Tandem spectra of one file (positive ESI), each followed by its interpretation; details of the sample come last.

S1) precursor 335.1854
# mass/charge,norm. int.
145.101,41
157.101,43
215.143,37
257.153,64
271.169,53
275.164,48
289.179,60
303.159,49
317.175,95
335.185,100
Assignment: Composition C19H27O5+; not identified further. (p = 1.00). Elutes at 504 s.
Peak formulas, by exact mass: 145.101: C11H13+; 157.101: C12H13+; 215.143: C15H19O+; 257.153: C17H21O2+ loss of C2H6O3; 271.169: C18H23O2+ loss of CH2O2 + H2O; 275.164: C17H23O3+ loss of C2H4O2; 289.179: C18H25O3+ loss of CH2O2; 303.159: C18H23O4+ loss of CH4O; 317.175: C19H25O4+ loss of H2O; 335.185: C19H27O5+ (precursor)

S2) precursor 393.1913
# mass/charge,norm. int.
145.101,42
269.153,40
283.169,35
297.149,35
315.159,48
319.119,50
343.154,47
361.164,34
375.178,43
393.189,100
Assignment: C21H29O7+; most likely C21H28O7 as [M+H]+. No structure assigned. (p = 0.83). Elutes at 508 s.
Peak formulas, by exact mass: 145.101: C11H13+; 269.153: C18H21O2+; 283.169: C19H23O2+; 297.149: C19H21O3+ loss of C2H8O4; 315.159: C19H23O4+ loss of C2H6O3; 319.119: C17H19O6+ loss of C4H10O; 343.154: C20H23O5+ loss of CH6O2; 361.164: C20H25O6+ loss of CH4O; 393.189: C21H29O7+ (precursor)

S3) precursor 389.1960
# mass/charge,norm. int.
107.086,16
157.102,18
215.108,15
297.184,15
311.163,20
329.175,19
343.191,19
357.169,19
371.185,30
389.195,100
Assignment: Composition C22H29O6+; not identified further. (p = 1.00). Elutes at 509 s.
Peak formulas, by exact mass: 107.086: C8H11+; 157.102: C12H13+; 215.108: C14H15O2+; 297.184: C20H25O2+ loss of C2H4O4; 311.163: C20H23O3+ loss of C2H6O3; 329.175: C20H25O4+ loss of C2H4O2; 343.191: C21H27O4+ loss of CH2O2; 357.169: C21H25O5+ loss of CH4O; 371.185: C22H27O5+ loss of H2O; 389.195: C22H29O6+ (precursor)

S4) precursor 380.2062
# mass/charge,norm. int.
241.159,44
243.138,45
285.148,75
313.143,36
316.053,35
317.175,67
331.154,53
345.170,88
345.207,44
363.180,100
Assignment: Composition C20H30NO6+; not identified further. (p = 1.00). Elutes at 509 s.
Peak formulas, by exact mass: 241.159: C17H21O+; 243.138: C16H19O2+; 285.148: C18H21O3+ loss of C2H9NO3; 313.143: C19H21O4+ loss of CH9NO2; 317.175: C19H25O4+ loss of CH5NO2; 331.154: C19H23O5+ loss of CH7NO; 345.170: C20H25O5+ loss of H2O + NH3; 363.180: C20H27O6+ loss of NH3

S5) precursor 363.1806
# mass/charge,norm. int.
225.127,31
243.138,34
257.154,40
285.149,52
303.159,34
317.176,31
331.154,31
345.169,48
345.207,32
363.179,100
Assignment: Composition C20H27O6+; not identified further. (p = 1.00). Elutes at 510 s.
Peak formulas, by exact mass: 225.127: C16H17O+; 243.138: C16H19O2+; 257.154: C17H21O2+; 285.149: C18H21O3+ loss of C2H6O3; 303.159: C18H23O4+ loss of C2H4O2; 317.176: C19H25O4+ loss of CH2O2; 331.154: C19H23O5+ loss of CH4O; 345.169: C20H25O5+ loss of H2O; 363.179: C20H27O6+ (precursor)

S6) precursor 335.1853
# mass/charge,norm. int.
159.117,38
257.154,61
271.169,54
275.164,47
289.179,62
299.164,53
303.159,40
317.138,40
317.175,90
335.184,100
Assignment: Composition C19H27O5+; not identified further. (p = 1.00). Elutes at 511 s.
Peak formulas, by exact mass: 159.117: C12H15+; 257.154: C17H21O2+ loss of C2H6O3; 271.169: C18H23O2+ loss of CH2O2 + H2O; 275.164: C17H23O3+ loss of C2H4O2; 289.179: C18H25O3+ loss of CH2O2; 299.164: C19H23O3+ loss of 2 H2O; 303.159: C18H23O4+ loss of CH4O; 317.175: C19H25O4+ loss of H2O; 335.184: C19H27O5+ (precursor)

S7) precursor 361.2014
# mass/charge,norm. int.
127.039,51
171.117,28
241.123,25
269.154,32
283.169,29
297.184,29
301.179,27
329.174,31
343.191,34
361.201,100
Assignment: Composition C21H29O5+; not identified further. (p = 1.00). Elutes at 511 s.
Peak formulas, by exact mass: 127.039: C6H7O3+; 171.117: C13H15+; 241.123: C16H17O2+; 269.154: C18H21O2+ loss of C3H8O3; 283.169: C19H23O2+ loss of C2H6O3; 297.184: C20H25O2+ loss of CH2O2 + H2O; 301.179: C19H25O3+ loss of C2H4O2; 329.174: C20H25O4+ loss of CH4O; 343.191: C21H27O4+ loss of H2O; 361.201: C21H29O5+ (precursor)

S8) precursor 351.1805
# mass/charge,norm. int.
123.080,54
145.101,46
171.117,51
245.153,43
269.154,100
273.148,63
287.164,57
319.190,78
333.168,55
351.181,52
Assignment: Composition C19H27O6+; not identified further. (p = 0.99). Elutes at 512 s.
Peak formulas, by exact mass: 123.080: C8H11O+; 145.101: C11H13+; 171.117: C13H15+; 245.153: C16H21O2+; 269.154: C18H21O2+ loss of CH6O4; 273.148: C17H21O3+ loss of C2H6O3; 287.164: C18H23O3+ loss of CH2O2 + H2O; 333.168: C19H25O5+ loss of H2O; 351.181: C19H27O6+ (precursor)

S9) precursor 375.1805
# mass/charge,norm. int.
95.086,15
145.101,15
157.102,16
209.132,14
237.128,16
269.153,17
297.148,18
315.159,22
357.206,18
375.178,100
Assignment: Composition C21H27O6+; not identified further. (p = 1.00). Elutes at 512 s.
Peak formulas, by exact mass: 95.086: C7H11+; 145.101: C11H13+; 157.102: C12H13+; 209.132: C16H17+; 237.128: C17H17O+; 269.153: C18H21O2+; 297.148: C19H21O3+ loss of C2H6O3; 315.159: C19H23O4+ loss of C2H4O2; 375.178: C21H27O6+ (precursor)

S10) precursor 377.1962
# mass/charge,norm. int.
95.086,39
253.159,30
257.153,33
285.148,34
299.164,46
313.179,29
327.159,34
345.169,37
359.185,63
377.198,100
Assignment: C21H29O6+; most likely C21H28O6 as [M+H]+. No structure assigned. Likely class: Prenol lipids. (p = 0.83). Elutes at 513 s.
Peak formulas, by exact mass: 95.086: C7H11+; 253.159: C18H21O+; 257.153: C17H21O2+; 285.148: C18H21O3+ loss of C3H8O3; 299.164: C19H23O3+ loss of C2H6O3; 313.179: C20H25O3+ loss of CH2O2 + H2O; 327.159: C20H23O4+ loss of CH6O2; 345.169: C20H25O5+ loss of CH4O; 359.185: C21H27O5+ loss of H2O; 377.198: C21H29O6+ (precursor)
Ranked candidates for C21H28O6 [M+H]+: picrasin B, COC1=C(C)C2CC(=O)OC3CC4C(C)CC(O)C(=O)C4(C)C(C1=O)C32C, p=0.10; COC1CC(C)C2CC3OC(=O)CC4C(C)=C(O)C(=O)C(C2(C)C1=O)C34C (in silico), p=0.04; other, p=0.86

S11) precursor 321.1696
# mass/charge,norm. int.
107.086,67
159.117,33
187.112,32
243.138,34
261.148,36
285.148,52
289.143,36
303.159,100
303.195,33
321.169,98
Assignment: Composition C18H25O5+; not identified further. (p = 0.99). Elutes at 513 s.
Peak formulas, by exact mass: 107.086: C8H11+; 159.117: C12H15+; 187.112: C13H15O+; 243.138: C16H19O2+ loss of C2H6O3; 261.148: C16H21O3+ loss of C2H4O2; 285.148: C18H21O3+ loss of 2 H2O; 289.143: C17H21O4+ loss of CH4O; 303.159: C18H23O4+ loss of H2O; 321.169: C18H25O5+ (precursor)

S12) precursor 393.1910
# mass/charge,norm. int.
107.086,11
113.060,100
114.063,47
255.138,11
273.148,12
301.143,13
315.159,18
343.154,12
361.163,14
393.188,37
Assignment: Composition C21H29O7+; not identified further. (p = 1.00). Elutes at 514 s.
Peak formulas, by exact mass: 107.086: C8H11+; 113.060: C6H9O2+; 255.138: C17H19O2+; 273.148: C17H21O3+; 301.143: C18H21O4+ loss of C3H8O3; 315.159: C19H23O4+ loss of C2H6O3; 343.154: C20H23O5+ loss of CH6O2; 361.163: C20H25O6+ loss of CH4O; 393.188: C21H29O7+ (precursor)

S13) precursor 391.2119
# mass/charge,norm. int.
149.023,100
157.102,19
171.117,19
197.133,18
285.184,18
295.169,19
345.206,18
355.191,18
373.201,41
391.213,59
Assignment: Composition C22H31O6+; not identified further. (p = 1.00). Elutes at 514 s.
Peak formulas, by exact mass: 149.023: C8H5O3+; 157.102: C12H13+; 171.117: C13H15+; 197.133: C15H17+; 285.184: C19H25O2+; 295.169: C20H23O2+ loss of C2H8O4; 345.206: C21H29O4+ loss of CH2O2; 355.191: C22H27O4+ loss of 2 H2O; 373.201: C22H29O5+ loss of H2O; 391.213: C22H31O6+ (precursor)

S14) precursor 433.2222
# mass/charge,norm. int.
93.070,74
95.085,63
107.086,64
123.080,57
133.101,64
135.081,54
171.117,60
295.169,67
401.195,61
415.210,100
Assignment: Composition C24H33O7+; not identified further. (p = 0.98). Elutes at 515 s.
Peak formulas, by exact mass: 93.070: C7H9+; 95.085: C7H11+; 107.086: C8H11+; 123.080: C8H11O+; 133.101: C10H13+; 135.081: C9H11O+; 171.117: C13H15+; 295.169: C20H23O2+; 401.195: C23H29O6+ loss of CH4O; 415.210: C24H31O6+ loss of H2O

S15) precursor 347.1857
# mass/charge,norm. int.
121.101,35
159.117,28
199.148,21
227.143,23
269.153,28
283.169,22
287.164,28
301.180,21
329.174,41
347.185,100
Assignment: Composition C20H27O5+; not identified further. (p = 1.00). Elutes at 516 s.
Peak formulas, by exact mass: 121.101: C9H13+; 159.117: C12H15+; 199.148: C15H19+; 227.143: C16H19O+; 269.153: C18H21O2+ loss of C2H6O3; 283.169: C19H23O2+ loss of CH2O2 + H2O; 287.164: C18H23O3+ loss of C2H4O2; 301.180: C19H25O3+ loss of CH2O2; 329.174: C20H25O4+ loss of H2O; 347.185: C20H27O5+ (precursor)

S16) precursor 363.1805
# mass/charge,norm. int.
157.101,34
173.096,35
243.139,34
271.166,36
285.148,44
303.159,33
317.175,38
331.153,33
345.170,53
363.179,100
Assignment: C20H27O6+; most likely C20H26O6 as [M+H]+. No structure assigned. (p = 0.87). Elutes at 517 s.
Peak formulas, by exact mass: 157.101: C12H13+; 173.096: C12H13O+; 243.139: C16H19O2+; 285.148: C18H21O3+ loss of C2H6O3; 303.159: C18H23O4+ loss of C2H4O2; 317.175: C19H25O4+ loss of CH2O2; 331.153: C19H23O5+ loss of CH4O; 345.170: C20H25O5+ loss of H2O; 363.179: C20H27O6+ (precursor)

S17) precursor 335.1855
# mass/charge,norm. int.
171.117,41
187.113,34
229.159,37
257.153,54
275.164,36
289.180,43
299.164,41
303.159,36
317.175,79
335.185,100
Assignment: Composition C19H27O5+; not identified further. (p = 1.00). Elutes at 517 s.
Peak formulas, by exact mass: 171.117: C13H15+; 187.113: C13H15O+; 229.159: C16H21O+; 257.153: C17H21O2+ loss of C2H6O3; 275.164: C17H23O3+ loss of C2H4O2; 289.180: C18H25O3+ loss of CH2O2; 299.164: C19H23O3+ loss of 2 H2O; 303.159: C18H23O4+ loss of CH4O; 317.175: C19H25O4+ loss of H2O; 335.185: C19H27O5+ (precursor)

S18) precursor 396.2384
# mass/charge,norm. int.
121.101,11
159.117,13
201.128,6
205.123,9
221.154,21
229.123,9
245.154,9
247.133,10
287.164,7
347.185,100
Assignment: C21H34NO6+; most likely C21H30O6 as [M+NH4]+. No structure assigned. (p = 0.99). Elutes at 517 s.
Peak formulas, by exact mass: 121.101: C9H13+; 159.117: C12H15+; 201.128: C14H17O+; 205.123: C13H17O2+; 221.154: C14H21O2+; 245.154: C16H21O2+; 247.133: C15H19O3+; 287.164: C18H23O3+; 347.185: C20H27O5+ loss of CH7NO

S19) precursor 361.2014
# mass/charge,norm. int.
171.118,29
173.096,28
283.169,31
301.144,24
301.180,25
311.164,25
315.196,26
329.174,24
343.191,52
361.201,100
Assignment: Composition C21H29O5+; not identified further. (p = 0.98). Elutes at 518 s.
Peak formulas, by exact mass: 171.118: C13H15+; 173.096: C12H13O+; 283.169: C19H23O2+ loss of C2H6O3; 301.144: C18H21O4+ loss of C3H8O; 301.180: C19H25O3+ loss of C2H4O2; 311.164: C20H23O3+ loss of CH6O2; 315.196: C20H27O3+ loss of CH2O2; 329.174: C20H25O4+ loss of CH4O; 343.191: C21H27O4+ loss of H2O; 361.201: C21H29O5+ (precursor)

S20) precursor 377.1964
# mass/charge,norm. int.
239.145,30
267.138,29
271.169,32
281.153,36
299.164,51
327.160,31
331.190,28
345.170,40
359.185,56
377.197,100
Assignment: C21H29O6+; most likely C21H28O6 as [M+H]+. No structure assigned. (p = 0.88). Elutes at 519 s.
Peak formulas, by exact mass: 267.138: C18H19O2+; 271.169: C18H23O2+; 281.153: C19H21O2+ loss of C2H8O4; 299.164: C19H23O3+ loss of C2H6O3; 327.160: C20H23O4+ loss of CH6O2; 331.190: C20H27O4+ loss of CH2O2; 345.170: C20H25O5+ loss of CH4O; 359.185: C21H27O5+ loss of H2O; 377.197: C21H29O6+ (precursor)

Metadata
Source given for the study: environmental samples
MS platform: Q Exactive
Material: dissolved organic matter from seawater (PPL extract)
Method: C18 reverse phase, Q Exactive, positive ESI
Extract: solid phase extraction (PPL), methanol
Project: Lab ETNP 2017 and 2018
